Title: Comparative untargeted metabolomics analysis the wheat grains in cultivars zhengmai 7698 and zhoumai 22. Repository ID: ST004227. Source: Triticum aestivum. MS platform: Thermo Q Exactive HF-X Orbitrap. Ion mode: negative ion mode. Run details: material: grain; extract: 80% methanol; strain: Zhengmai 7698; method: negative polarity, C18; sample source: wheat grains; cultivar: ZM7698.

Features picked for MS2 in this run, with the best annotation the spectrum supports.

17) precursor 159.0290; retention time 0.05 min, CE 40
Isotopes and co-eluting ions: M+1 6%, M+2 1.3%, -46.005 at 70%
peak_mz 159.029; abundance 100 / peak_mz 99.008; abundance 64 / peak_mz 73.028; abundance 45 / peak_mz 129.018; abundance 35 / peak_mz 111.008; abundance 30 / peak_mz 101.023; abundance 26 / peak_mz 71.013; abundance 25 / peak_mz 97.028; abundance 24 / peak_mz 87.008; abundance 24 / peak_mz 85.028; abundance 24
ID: Composition C6H7O5-; not identified further. Estimated probability 0.92.
Peak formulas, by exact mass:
  71.013 C3H3O2- loss of C3H4O3
  73.028 C3H5O2- loss of C3H2O3
  85.028 C4H5O2- loss of C2H2O3
  87.008 C3H3O3- loss of C3H4O2
  97.028 C5H5O2- loss of CH2O3
  99.008 C4H3O3- loss of C2H4O2
  101.023 C4H5O3- loss of C2H2O2
  111.008 C5H3O3- loss of CH4O2
  129.018 C5H5O4- loss of CH2O
  159.029 C6H7O5- (precursor)

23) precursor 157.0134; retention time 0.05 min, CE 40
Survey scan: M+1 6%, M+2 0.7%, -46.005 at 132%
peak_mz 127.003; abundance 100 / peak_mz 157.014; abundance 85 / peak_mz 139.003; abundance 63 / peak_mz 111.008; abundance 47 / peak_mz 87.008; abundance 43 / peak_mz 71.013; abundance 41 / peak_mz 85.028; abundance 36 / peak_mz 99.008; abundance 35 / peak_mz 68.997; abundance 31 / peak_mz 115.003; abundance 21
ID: Composition C6H5O5-; not identified further. Estimated probability 0.92.
Peak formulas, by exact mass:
  68.997 C3HO2- loss of C3H4O3
  71.013 C3H3O2- loss of C3H2O3
  85.028 C4H5O2- loss of C2O3
  87.008 C3H3O3- loss of C3H2O2
  99.008 C4H3O3- loss of C2H2O2
  111.008 C5H3O3- loss of CH2O2
  115.003 C4H3O4- loss of C2H2O
  127.003 C5H3O4- loss of CH2O
  157.014 C6H5O5- (precursor)

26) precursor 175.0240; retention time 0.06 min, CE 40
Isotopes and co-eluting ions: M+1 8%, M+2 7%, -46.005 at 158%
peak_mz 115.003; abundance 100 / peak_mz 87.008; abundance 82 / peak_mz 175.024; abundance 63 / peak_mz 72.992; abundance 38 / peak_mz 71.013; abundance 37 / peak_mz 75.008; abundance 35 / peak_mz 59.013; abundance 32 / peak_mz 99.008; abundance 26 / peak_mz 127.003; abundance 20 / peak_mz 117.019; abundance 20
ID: Composition C6H7O6-; not identified further. Class: Dihydrofurans. Estimated probability 1.00.
Peak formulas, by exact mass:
  59.013 C2H3O2- loss of C4H4O4
  71.013 C3H3O2- loss of C3H4O4
  72.992 C2HO3- loss of C4H6O3
  75.008 C2H3O3- loss of C4H4O3
  87.008 C3H3O3- loss of C3H4O3
  99.008 C4H3O3- loss of C2H4O3
  115.003 C4H3O4- loss of C2H4O2
  117.019 C4H5O4- loss of C2H2O2
  127.003 C5H3O4- loss of CH4O2
  175.024 C6H7O6- (precursor)

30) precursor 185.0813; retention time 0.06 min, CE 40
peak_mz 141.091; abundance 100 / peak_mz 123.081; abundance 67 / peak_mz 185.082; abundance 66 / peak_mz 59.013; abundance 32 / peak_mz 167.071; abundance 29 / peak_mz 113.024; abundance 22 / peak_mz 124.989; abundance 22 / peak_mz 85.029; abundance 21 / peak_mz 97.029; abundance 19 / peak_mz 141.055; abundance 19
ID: Composition C9H13O4-; not identified further. Estimated probability 0.92.
Peak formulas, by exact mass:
  59.013 C2H3O2- loss of C7H10O2
  85.029 C4H5O2- loss of C5H8O2
  97.029 C5H5O2- loss of C4H8O2
  113.024 C5H5O3- loss of C4H8O
  123.081 C8H11O- loss of CH2O3
  141.055 C7H9O3- loss of C2H4O
  141.091 C8H13O2- loss of CO2
  185.082 C9H13O4- (precursor)

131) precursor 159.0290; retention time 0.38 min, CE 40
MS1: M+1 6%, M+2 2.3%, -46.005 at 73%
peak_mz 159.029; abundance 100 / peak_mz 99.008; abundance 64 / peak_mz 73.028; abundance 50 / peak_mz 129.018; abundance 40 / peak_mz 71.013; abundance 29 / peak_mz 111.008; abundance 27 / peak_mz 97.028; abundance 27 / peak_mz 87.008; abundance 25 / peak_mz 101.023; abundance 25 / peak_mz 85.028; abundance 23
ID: Composition C6H7O5-; not identified further. Estimated probability 1.00.
Peak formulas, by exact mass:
  71.013 C3H3O2- loss of C3H4O3
  73.028 C3H5O2- loss of C3H2O3
  85.028 C4H5O2- loss of C2H2O3
  87.008 C3H3O3- loss of C3H4O2
  97.028 C5H5O2- loss of CH2O3
  99.008 C4H3O3- loss of C2H4O2
  101.023 C4H5O3- loss of C2H2O2
  111.008 C5H3O3- loss of CH4O2
  129.018 C5H5O4- loss of CH2O
  159.029 C6H7O5- (precursor)

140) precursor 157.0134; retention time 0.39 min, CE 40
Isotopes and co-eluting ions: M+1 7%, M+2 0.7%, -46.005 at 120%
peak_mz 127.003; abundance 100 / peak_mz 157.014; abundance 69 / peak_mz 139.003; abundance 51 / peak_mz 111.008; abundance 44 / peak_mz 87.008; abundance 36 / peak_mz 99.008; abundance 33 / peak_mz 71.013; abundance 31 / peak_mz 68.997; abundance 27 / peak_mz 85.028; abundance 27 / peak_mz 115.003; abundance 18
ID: Composition C6H5O5-; not identified further. Estimated probability 0.92.
Peak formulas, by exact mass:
  68.997 C3HO2- loss of C3H4O3
  71.013 C3H3O2- loss of C3H2O3
  85.028 C4H5O2- loss of C2O3
  87.008 C3H3O3- loss of C3H2O2
  99.008 C4H3O3- loss of C2H2O2
  111.008 C5H3O3- loss of CH2O2
  115.003 C4H3O4- loss of C2H2O
  127.003 C5H3O4- loss of CH2O
  157.014 C6H5O5- (precursor)

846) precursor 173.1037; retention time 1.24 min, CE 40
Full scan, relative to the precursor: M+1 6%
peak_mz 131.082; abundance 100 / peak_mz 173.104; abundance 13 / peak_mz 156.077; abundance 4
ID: Composition C6H13N4O2-; not identified further. Class: Carboxylic acids and derivatives. Estimated probability 1.00.
Peak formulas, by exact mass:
  131.082 C5H11N2O2- loss of CH2N2
  156.077 C6H10N3O2- loss of NH3
  173.104 C6H13N4O2- (precursor)

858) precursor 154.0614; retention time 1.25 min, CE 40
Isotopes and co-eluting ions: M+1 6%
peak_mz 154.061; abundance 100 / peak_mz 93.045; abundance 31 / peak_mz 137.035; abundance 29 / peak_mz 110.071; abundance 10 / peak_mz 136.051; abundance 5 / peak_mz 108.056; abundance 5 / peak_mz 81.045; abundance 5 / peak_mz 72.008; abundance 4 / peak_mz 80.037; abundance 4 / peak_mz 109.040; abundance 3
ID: [M-H]- of histidine (C6H9N3O2); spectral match. NC(Cc1cnc[nH]1)C(=O)O. (Carboxylic acids and derivatives).
Peak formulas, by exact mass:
  72.008 C2H2NO2- loss of C4H6N2
  80.037 C4H4N2-•
  81.045 C4H5N2- (*Cc1cnc[nH]1)
  93.045 C5H5N2- loss of CH3NO2
  108.056 C5H6N3- loss of CH2O2
  109.040 C5H5N2O- loss of CH3NO
  110.071 C5H8N3- loss of CO2
  136.051 C6H6N3O- loss of H2O
  137.035 C6H5N2O2- loss of NH3
  154.061 C6H8N3O2- (precursor)

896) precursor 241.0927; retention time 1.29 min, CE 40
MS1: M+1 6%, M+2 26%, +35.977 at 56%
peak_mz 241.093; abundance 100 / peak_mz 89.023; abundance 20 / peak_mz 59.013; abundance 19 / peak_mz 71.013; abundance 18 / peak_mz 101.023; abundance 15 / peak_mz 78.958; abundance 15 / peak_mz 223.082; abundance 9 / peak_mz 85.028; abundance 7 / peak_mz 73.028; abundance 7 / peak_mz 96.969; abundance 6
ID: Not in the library, but it fragments like Perseitol (OCC(O)C(O)C(O)C(O)C(O)CO) offset by +30.0106 = +CH2O. 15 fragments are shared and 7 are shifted. That gives C8H18O8 ([M-H]-). The link is tentative.
Peak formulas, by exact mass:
  59.013 C2H3O2- loss of C6H14O6
  71.013 C3H3O2- loss of C5H14O6
  73.028 C3H5O2- loss of C5H12O6
  85.028 C4H5O2- loss of C4H12O6
  89.023 C3H5O3- loss of C5H12O5
  101.023 C4H5O3- loss of C4H12O5
  241.093 C8H17O8- (precursor)

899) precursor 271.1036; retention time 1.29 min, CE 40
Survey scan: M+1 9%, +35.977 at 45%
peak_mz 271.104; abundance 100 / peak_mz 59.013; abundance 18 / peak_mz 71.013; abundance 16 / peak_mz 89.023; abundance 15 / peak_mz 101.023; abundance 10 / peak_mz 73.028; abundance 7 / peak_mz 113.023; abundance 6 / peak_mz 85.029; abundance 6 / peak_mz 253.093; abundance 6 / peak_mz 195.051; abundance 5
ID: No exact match. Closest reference: Mannitol, OCC(O)C(O)C(O)C(O)CO ([M+HCOO]- 227.0772), shifted by +44.0262 (+C2H4O). 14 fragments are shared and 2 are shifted. Ion C9H19O9-, neutral C8H18O7. The formula is firmer than the structure.
Peak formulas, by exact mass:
  59.013 C2H3O2-
  71.013 C3H3O2-
  73.028 C3H5O2- loss of C6H14O7
  85.029 C4H5O2- loss of C5H14O7
  89.023 C3H5O3- loss of C6H14O6
  101.023 C4H5O3- loss of C5H14O6
  113.023 C5H5O3- loss of C4H14O6
  271.104 C9H19O9- (precursor)

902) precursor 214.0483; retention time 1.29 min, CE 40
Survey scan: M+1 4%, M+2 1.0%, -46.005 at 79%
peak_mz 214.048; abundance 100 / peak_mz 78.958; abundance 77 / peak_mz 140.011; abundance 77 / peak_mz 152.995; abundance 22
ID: Composition C5H13NO6P-; not identified further. Estimated probability 1.00.
Peak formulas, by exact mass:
  78.958 O3P- loss of C5H13NO3
  140.011 C2H7NO4P- loss of C3H6O2
  152.995 C3H6O5P- loss of C2H7NO
  214.048 C5H13NO6P- (precursor)

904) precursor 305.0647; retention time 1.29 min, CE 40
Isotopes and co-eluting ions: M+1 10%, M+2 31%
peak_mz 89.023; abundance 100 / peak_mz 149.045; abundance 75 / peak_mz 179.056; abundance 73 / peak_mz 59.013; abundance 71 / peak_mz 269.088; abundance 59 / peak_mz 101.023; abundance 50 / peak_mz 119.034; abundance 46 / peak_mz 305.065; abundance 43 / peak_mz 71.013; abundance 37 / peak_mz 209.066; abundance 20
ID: Ion C9H18ClO9-, likely [M+Cl]- of C9H18O9; structure open. Estimated probability 0.77.
Peak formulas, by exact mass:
  59.013 C2H3O2-
  71.013 C3H3O2-
  89.023 C3H5O3-
  101.023 C4H5O3-
  119.034 C4H7O4- loss of C5H11ClO5
  149.045 C5H9O5- loss of C4H9ClO4
  179.056 C6H11O6- loss of C3H7ClO3
  305.065 C9H18ClO9- (precursor)
